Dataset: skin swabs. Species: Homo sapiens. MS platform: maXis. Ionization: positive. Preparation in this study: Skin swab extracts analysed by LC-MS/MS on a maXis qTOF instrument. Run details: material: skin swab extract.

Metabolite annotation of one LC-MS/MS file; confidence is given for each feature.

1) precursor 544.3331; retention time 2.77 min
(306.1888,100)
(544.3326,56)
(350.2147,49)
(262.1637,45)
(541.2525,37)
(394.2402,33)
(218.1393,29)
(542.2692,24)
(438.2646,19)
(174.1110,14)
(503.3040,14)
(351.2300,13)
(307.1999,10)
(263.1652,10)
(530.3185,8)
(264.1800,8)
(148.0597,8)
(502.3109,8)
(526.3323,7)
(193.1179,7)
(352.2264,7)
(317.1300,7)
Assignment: Composition C24H50NO12+; not identified further. Another ion of the same compound would help confirm this. Estimated probability 0.94.
Annotated peaks: m/z 544.3326 C24H50NO12+ (precursor); m/z 530.3185 C23H48NO12+ loss of CH2; m/z 503.3040 C22H47O12+ loss of C2H3N; m/z 438.2646 C20H40NO9+; m/z 394.2402 C18H36NO8+; m/z 350.2147 C16H32NO7+; m/z 306.1888 C14H28NO6+; m/z 264.1800 C12H26NO5+; m/z 262.1637 C12H24NO5+; m/z 218.1393 C10H20NO4+; m/z 174.1110 C8H16NO3+; m/z 148.0597 C5H10NO4+

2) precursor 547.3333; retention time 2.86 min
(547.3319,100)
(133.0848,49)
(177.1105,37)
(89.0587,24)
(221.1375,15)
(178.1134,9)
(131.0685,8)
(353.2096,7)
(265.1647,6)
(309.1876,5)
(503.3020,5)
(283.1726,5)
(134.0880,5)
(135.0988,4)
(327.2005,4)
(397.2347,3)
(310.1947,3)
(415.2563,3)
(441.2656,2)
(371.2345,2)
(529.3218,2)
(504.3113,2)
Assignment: Composition C24H51O13+; not identified further. Class: Organooxygen compounds. Estimated probability 0.99.
Annotated peaks: m/z 547.3319 C24H51O13+ (precursor); m/z 529.3218 C24H49O12+ loss of H2O; m/z 503.3020 C22H47O12+ loss of C2H4O; m/z 441.2656 C20H41O10+; m/z 415.2563 C18H39O10+; m/z 327.2005 C14H31O8+; m/z 309.1876 C14H29O7+; m/z 283.1726 C12H27O7+; m/z 265.1647 C12H25O6+; m/z 221.1375 C10H21O5+; m/z 177.1105 C8H17O4+; m/z 133.0848 C6H13O3+; m/z 131.0685 C6H11O3+; m/z 89.0587 C4H9O2+

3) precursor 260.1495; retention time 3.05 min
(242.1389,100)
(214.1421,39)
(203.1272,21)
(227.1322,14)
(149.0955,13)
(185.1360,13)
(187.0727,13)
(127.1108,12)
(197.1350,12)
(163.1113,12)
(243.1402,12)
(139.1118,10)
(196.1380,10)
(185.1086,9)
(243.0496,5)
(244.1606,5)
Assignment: C12H22NO5+; most likely C12H21NO5 as [M+H]+. No structure assigned. Estimated probability 0.90.
Annotated peaks: m/z 242.1389 C12H20NO4+ loss of H2O; m/z 214.1421 C11H20NO3+ loss of CH2O2; m/z 203.1272 C10H19O4+ loss of C2H3NO; m/z 163.1113 C11H15O+ loss of CH7NO4; m/z 149.0955 C10H13O+; m/z 139.1118 C9H15O+; m/z 127.1108 C8H15O+
